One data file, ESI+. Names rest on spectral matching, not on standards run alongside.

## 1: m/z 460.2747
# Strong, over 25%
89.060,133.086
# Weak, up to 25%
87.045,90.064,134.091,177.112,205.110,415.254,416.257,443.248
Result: C19H42NO11+; most likely C19H38O11 as [M+NH4]+. No structure assigned. Class: Carboxylic acids and derivatives. Confidence 0.94. tR 2.5 min.
Chance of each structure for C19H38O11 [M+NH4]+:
  O=COCCOCCOCCOCCOCCOCCOCCOCCOCCO (in silico) 0.18
  O=C(O)CCOCCOCCOCCOCCOCCOCCOCCOCCO 0.12
  none of these 0.70
Fragment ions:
  87.045 C4H7O2+
  89.060 C4H9O2+
  133.086 C6H13O3+
  177.112 C8H17O4+
  415.254 C18H39O10+ loss of CH3NO
  443.248 C19H39O11+ loss of NH3

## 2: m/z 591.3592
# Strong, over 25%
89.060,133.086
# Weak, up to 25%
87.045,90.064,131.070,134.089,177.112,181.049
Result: Putatively HO-PEG13-OH (C26H54O14, [M+H]+): OCCOCCOCCOCCOCCOCCOCCOCCOCCOCCOCCOCCOCCO. tR 2.5 min.
Fragment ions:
  87.045 C4H7O2+
  89.060 C4H9O2+ (piece *CCOCCO)
  131.070 C6H11O3+
  133.086 C6H13O3+ (piece *CCOCCOCCO)
  177.112 C8H17O4+ (piece *CCOCCOCCOCCO)

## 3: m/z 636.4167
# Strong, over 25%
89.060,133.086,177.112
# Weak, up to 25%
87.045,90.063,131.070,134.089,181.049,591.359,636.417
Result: C28H62NO14+; most likely C28H58O14 as [M+NH4]+. No structure assigned. Class: Organooxygen compounds. Confidence 0.93. tR 2.5 min.
Chance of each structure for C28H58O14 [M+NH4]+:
  CCOCCOCCOCCOCCOCCOCCOCCOCCOCCOCCOCCOCCOCCO 0.19
  OCCOCCOCCOCCOCCOCCOCCCCOCCOCCOCCOCCOCCOCCO (in silico) 0.13
  none of these 0.68
Fragment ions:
  87.045 C4H7O2+
  89.060 C4H9O2+
  131.070 C6H11O3+
  133.086 C6H13O3+
  177.112 C8H17O4+
  181.049 C9H9O4+
  591.359 C26H55O14+ loss of C2H7N
  636.417 precursor

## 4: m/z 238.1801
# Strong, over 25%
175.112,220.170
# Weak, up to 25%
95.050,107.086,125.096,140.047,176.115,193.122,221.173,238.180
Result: C14H24NO2+; most likely C14H23NO2 as [M+H]+. No structure assigned. Confidence 0.96. tR 2.6 min.
Fragment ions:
  175.112 C12H15O+ loss of C2H9NO
  193.122 C12H17O2+ loss of C2H7N
  220.170 C14H22NO+ loss of H2O
  238.180 precursor

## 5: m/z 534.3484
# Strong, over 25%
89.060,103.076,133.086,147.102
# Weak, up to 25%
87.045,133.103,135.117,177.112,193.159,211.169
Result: C23H52NO12+; most likely C23H48O12 as [M+NH4]+. No structure assigned. Class: Organooxygen compounds. Confidence 1.00. tR 2.6 min.
Chance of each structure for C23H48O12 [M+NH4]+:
  COCCOCCOCCOCCOCCOCCOCCOCCOCCOCCOCCO 0.47
  none of these 0.53
Fragment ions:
  89.060 C4H9O2+
  103.076 C5H11O2+
  133.086 C6H13O3+
  135.117 C10H15+
  147.102 C7H15O3+
  177.112 C8H17O4+
  193.159 C13H21O+
  211.169 C13H23O2+

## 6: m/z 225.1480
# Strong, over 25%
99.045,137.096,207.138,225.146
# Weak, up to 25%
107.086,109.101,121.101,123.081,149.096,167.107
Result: Not annotated. tR 2.8 min.

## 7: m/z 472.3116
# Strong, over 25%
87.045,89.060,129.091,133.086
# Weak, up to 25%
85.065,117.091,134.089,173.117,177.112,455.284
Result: C21H46NO10+; most likely C21H42O10 as [M+NH4]+. No structure assigned. Class: Organooxygen compounds. Confidence 0.96. tR 2.9 min.
Chance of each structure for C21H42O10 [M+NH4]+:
  C=CCOCCOCCOCCOCCOCCOCCOCCOCCOCCO 0.46
  none of these 0.54
Fragment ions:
  85.065 C5H9O+
  87.045 C4H7O2+
  89.060 C4H9O2+
  117.091 C6H13O2+
  129.091 C7H13O2+
  133.086 C6H13O3+
  173.117 C9H17O3+
  177.112 C8H17O4+
  455.284 C21H43O10+ loss of NH3

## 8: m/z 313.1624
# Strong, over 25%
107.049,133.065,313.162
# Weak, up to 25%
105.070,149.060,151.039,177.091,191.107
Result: C14H26NaO6+; most likely C14H26O6 as [M+Na]+. No structure assigned. Class: Fatty Acyls. Another ion of the same compound would help confirm this. Confidence 0.93. tR 2.9 min.
Fragment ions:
  107.049 C7H7O+
  133.065 C9H9O+
  149.060 C9H9O2+
  151.039 C8H7O3+
  177.091 C11H13O2+
  191.107 C12H15O2+
  313.162 precursor

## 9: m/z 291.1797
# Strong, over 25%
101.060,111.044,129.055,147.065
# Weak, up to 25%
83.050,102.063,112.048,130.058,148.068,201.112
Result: C14H27O6+; most likely C14H26O6 as [M+H]+. No structure assigned. Confidence 0.99. tR 2.9 min.
Fragment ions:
  83.050 C5H7O+
  101.060 C5H9O2+
  111.044 C6H7O2+
  129.055 C6H9O3+
  147.065 C6H11O4+
  201.112 C10H17O4+ loss of C4H10O2

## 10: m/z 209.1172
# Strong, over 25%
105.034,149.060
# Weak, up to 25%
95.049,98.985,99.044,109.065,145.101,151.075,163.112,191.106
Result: The ion is C12H17O3+. Confidence 1.00. tR 2.9 min.
Fragment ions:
  99.044 C5H7O2+
  105.034 C7H5O+
  109.065 C7H9O+
  149.060 C9H9O2+ loss of C3H8O
  191.106 C12H15O2+ loss of H2O

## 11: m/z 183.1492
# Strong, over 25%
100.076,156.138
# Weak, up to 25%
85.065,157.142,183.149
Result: The ion is C10H19N2O+. Confidence 1.00. tR 2.9 min.
Fragment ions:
  85.065 C5H9O+ loss of C5H10N2
  100.076 C5H10NO+ loss of C5H9N
  156.138 C9H18NO+ loss of HCN
  183.149 precursor

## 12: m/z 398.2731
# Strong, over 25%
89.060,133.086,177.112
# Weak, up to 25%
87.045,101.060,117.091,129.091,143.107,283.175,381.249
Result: C18H40NO8+; most likely C18H36O8 as [M+NH4]+. No structure assigned. Confidence 0.90. tR 3.0 min.
Fragment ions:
  87.045 C4H7O2+
  89.060 C4H9O2+
  101.060 C5H9O2+
  117.091 C6H13O2+
  129.091 C7H13O2+
  133.086 C6H13O3+
  143.107 C8H15O2+
  177.112 C8H17O4+
  283.175 C12H27O7+
  381.249 C18H37O8+ loss of NH3

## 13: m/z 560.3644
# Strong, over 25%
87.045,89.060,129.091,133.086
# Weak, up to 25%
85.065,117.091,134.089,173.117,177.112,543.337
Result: C25H54NO12+; most likely C25H50O12 as [M+NH4]+. No structure assigned. Confidence 0.95. tR 3.0 min.
Chance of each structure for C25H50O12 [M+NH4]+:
  C=CCOCCOCCOCCOCCOCCOCCOCCOCCOCCOCCOCCO 0.44
  CC(C)(C)OC(=O)CCOCCOCCOCCOCCOCCOCCOCCOCCOCCO 0.05
  C=C(C)OCCOCCOCCOCCOCCOCCOCCOCCOCCOCCOCCO (in silico) 0.03
  none of these 0.48
Fragment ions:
  85.065 C5H9O+
  87.045 C4H7O2+
  89.060 C4H9O2+
  117.091 C6H13O2+
  129.091 C7H13O2+
  133.086 C6H13O3+
  173.117 C9H17O3+
  177.112 C8H17O4+
  543.337 C25H51O12+ loss of NH3

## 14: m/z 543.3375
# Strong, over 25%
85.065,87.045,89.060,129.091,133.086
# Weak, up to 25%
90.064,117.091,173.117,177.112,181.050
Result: The ion is C25H51O12+. Class: Organooxygen compounds. Confidence 0.95. tR 3.0 min.
Fragment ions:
  85.065 C5H9O+
  87.045 C4H7O2+
  89.060 C4H9O2+
  117.091 C6H13O2+
  129.091 C7H13O2+
  133.086 C6H13O3+
  173.117 C9H17O3+
  177.112 C8H17O4+
  181.050 C9H9O4+

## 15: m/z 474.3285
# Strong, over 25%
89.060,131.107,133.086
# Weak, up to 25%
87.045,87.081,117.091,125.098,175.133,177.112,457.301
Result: C21H48NO10+; most likely C21H44O10 as [M+NH4]+. No structure assigned. Class: Organooxygen compounds. Confidence 0.97. tR 3.0 min.
Chance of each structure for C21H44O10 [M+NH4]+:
  CCCOCCOCCOCCOCCOCCOCCOCCOCCOCCO 0.44
  CC(C)OCCOCCOCCOCCOCCOCCOCCOCCOCCO 0.14
  CC(C)C(O)COCCOCCOCCOCCOCCOCCOCCOCCO 0.04
  none of these 0.38
Fragment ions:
  87.045 C4H7O2+
  87.081 C5H11O+
  89.060 C4H9O2+
  117.091 C6H13O2+
  131.107 C7H15O2+
  133.086 C6H13O3+
  175.133 C9H19O3+
  177.112 C8H17O4+
  457.301 C21H45O10+ loss of NH3

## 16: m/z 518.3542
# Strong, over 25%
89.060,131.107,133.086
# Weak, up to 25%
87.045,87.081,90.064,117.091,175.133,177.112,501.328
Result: C23H52NO11+; most likely C23H48O11 as [M+NH4]+. No structure assigned. Class: Organooxygen compounds. Confidence 0.97. tR 3.1 min.
Chance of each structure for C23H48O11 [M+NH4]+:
  CCCOCCOCCOCCOCCOCCOCCOCCOCCOCCOCCO 0.22
  CC(C)OCCOCCOCCOCCOCCOCCOCCOCCOCCOCCO 0.18
  none of these 0.60
Fragment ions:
  87.045 C4H7O2+
  87.081 C5H11O+
  89.060 C4H9O2+
  117.091 C6H13O2+
  131.107 C7H15O2+
  133.086 C6H13O3+
  175.133 C9H19O3+
  177.112 C8H17O4+
  501.328 C23H49O11+ loss of NH3

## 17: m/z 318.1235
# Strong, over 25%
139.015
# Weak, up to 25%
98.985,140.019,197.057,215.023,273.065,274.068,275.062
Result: No annotation. tR 3.1 min.

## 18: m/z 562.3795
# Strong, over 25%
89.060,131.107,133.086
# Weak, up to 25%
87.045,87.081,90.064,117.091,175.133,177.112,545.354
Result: C25H56NO12+; most likely C25H52O12 as [M+NH4]+. No structure assigned. Class: Organooxygen compounds. Confidence 0.99. tR 3.1 min.
Chance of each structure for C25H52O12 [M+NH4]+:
  CCCOCCOCCOCCOCCOCCOCCOCCOCCOCCOCCOCCO 0.43
  CC(C)OCCOCCOCCOCCOCCOCCOCCOCCOCCOCCOCCO 0.24
  none of these 0.33
Fragment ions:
  87.045 C4H7O2+
  87.081 C5H11O+
  89.060 C4H9O2+
  117.091 C6H13O2+
  131.107 C7H15O2+
  133.086 C6H13O3+
  175.133 C9H19O3+
  177.112 C8H17O4+
  545.354 C25H53O12+ loss of NH3

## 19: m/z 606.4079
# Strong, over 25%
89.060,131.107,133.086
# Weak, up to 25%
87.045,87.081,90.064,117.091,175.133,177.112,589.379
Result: C27H60NO13+; most likely C27H56O13 as [M+NH4]+. No structure assigned. Class: Organooxygen compounds. Confidence 0.99. tR 3.2 min.
Chance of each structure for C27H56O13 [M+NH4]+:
  CCCOCCOCCOCCOCCOCCOCCOCCOCCOCCOCCOCCOCCO 0.28
  CC(C)OCCOCCOCCOCCOCCOCCOCCOCCOCCOCCOCCOCCO 0.24
  none of these 0.48
Fragment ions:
  87.045 C4H7O2+
  87.081 C5H11O+
  89.060 C4H9O2+
  117.091 C6H13O2+
  131.107 C7H15O2+
  133.086 C6H13O3+
  175.133 C9H19O3+
  177.112 C8H17O4+
  589.379 C27H57O13+ loss of NH3

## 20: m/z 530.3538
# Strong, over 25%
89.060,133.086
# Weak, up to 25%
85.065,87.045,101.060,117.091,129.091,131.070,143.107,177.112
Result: C24H52NO11+; most likely C24H48O11 as [M+NH4]+. No structure assigned. Class: Organooxygen compounds. Confidence 0.96. tR 3.2 min.
Fragment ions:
  85.065 C5H9O+
  87.045 C4H7O2+
  89.060 C4H9O2+
  101.060 C5H9O2+
  117.091 C6H13O2+
  129.091 C7H13O2+
  131.070 C6H11O3+
  133.086 C6H13O3+
  143.107 C8H15O2+
  177.112 C8H17O4+

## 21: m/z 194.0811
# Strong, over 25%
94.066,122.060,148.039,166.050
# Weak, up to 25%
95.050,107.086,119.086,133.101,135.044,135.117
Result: C10H12NO3+; most likely C10H11NO3 as [M+H]+. No structure assigned. Confidence 0.96. tR 3.2 min.
Fragment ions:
  94.066 C6H8N+
  95.050 C6H7O+ loss of C4H5NO2
  107.086 C8H11+ loss of C2HNO3
  119.086 C9H11+ loss of CHNO3
  122.060 C7H8NO+ loss of C3H4O2
  135.044 C8H7O2+ loss of C2H5NO
  148.039 C8H6NO2+ loss of C2H6O
  166.050 C8H8NO3+ loss of C2H4

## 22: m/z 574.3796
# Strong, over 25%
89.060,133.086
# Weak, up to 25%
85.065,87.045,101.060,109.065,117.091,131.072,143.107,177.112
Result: C26H56NO12+; most likely C26H52O12 as [M+NH4]+. No structure assigned. Confidence 0.93. tR 3.3 min.
Fragment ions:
  85.065 C5H9O+
  87.045 C4H7O2+
  89.060 C4H9O2+
  101.060 C5H9O2+
  109.065 C7H9O+
  117.091 C6H13O2+
  133.086 C6H13O3+
  143.107 C8H15O2+
  177.112 C8H17O4+

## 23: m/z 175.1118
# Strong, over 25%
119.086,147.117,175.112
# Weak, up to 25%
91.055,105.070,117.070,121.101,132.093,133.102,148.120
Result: The ion is C12H15O+. Confidence 1.00. tR 3.3 min.
Fragment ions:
  91.055 C7H7+ loss of C5H8O
  105.070 C8H9+ loss of C4H6O
  117.070 C9H9+ loss of C3H6O
  119.086 C9H11+ loss of C3H4O
  121.101 C9H13+ loss of C3H2O
  132.093 C10H12+•
  133.102 C10H13+ loss of C2H2O
  147.117 C11H15+ loss of CO
  175.112 precursor

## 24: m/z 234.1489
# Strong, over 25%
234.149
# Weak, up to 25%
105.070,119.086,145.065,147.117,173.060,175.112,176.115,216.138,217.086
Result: The ion is C14H20NO2+. Confidence 1.00. tR 3.3 min.
Fragment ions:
  145.065 C10H9O+ loss of C4H11NO
  147.117 C11H15+ loss of C3H5NO2
  175.112 C12H15O+ loss of C2H5NO
  216.138 C14H18NO+ loss of H2O
  234.149 precursor

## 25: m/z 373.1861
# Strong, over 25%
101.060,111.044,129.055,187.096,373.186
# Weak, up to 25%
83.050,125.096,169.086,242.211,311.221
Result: The ion is C18H29O8+. Confidence 0.96. tR 3.5 min.
Fragment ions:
  83.050 C5H7O+
  101.060 C5H9O2+
  111.044 C6H7O2+
  125.096 C8H13O+
  129.055 C6H9O3+
  169.086 C9H13O3+
  187.096 C9H15O4+
  373.186 precursor

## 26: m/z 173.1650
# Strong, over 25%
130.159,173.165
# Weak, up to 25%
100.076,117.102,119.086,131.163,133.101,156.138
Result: C9H21N2O+; most likely C9H20N2O as [M+H]+. No structure assigned. Class: Organic carbonic acids and derivatives. Confidence 0.98. tR 3.7 min.
Chance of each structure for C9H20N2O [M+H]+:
  1,1-dibutylurea, CCCCN(CCCC)C(N)=O 0.46
  none of these 0.54
Fragment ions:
  100.076 C5H10NO+ loss of C4H11N
  117.102 C5H13N2O+ loss of C4H8
  130.159 C8H20N+ loss of HNCO
  156.138 C9H18NO+ loss of NH3
  173.165 precursor

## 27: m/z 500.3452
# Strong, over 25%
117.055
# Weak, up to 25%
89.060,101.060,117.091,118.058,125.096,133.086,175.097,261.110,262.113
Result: C23H50NO10+; most likely C23H46O10 as [M+NH4]+. No structure assigned. Confidence 0.90. tR 3.8 min.
Chance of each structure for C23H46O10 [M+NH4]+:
  CC(O)COC(C)COC(C)COC(C)COC(C)COC(C)COC(C)COCC(=O)O (in silico) 0.07
  CC(CO)OCC(C)OCC(C)OCC(C)OCC(C)OCC(C)OCC(C)OCC(=O)O (in silico) 0.04
  none of these 0.89
Fragment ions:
  89.060 C4H9O2+
  101.060 C5H9O2+
  117.055 C5H9O3+
  117.091 C6H13O2+
  125.096 C8H13O+
  133.086 C6H13O3+
  175.097 C8H15O4+

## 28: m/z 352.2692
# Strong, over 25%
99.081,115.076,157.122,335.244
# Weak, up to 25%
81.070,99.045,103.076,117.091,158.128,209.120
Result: C17H38NO6+; most likely C17H34O6 as [M+NH4]+. No structure assigned. Confidence 0.88. tR 3.8 min.
Fragment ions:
  81.070 C6H9+
  99.045 C5H7O2+
  99.081 C6H11O+
  103.076 C5H11O2+
  115.076 C6H11O2+
  117.091 C6H13O2+
  157.122 C9H17O2+
  335.244 C17H35O6+ loss of NH3

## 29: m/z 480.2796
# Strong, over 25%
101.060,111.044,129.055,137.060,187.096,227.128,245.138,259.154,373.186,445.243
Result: C22H42NO10+; most likely C22H38O10 as [M+NH4]+. No structure assigned. Confidence 0.95. tR 3.8 min.
Fragment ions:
  101.060 C5H9O2+
  111.044 C6H7O2+
  129.055 C6H9O3+
  137.060 C8H9O2+
  187.096 C9H15O4+
  227.128 C12H19O4+
  245.138 C12H21O5+
  259.154 C13H23O5+
  445.243 C22H37O9+ loss of H2O + NH3

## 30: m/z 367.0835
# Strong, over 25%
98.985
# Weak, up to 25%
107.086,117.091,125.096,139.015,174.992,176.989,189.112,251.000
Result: No annotation. tR 3.8 min.

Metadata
Organism listed for the study: Bike
MS platform: Q Exactive
Study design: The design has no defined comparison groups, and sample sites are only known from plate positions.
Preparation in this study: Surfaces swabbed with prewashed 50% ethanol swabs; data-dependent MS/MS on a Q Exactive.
Setting: bike and helmet surfaces
Material: swab of bike, helmet or lock surface
Extract: 50% ethanol swab
Study: Wide MS Course Human Habitat Group 1
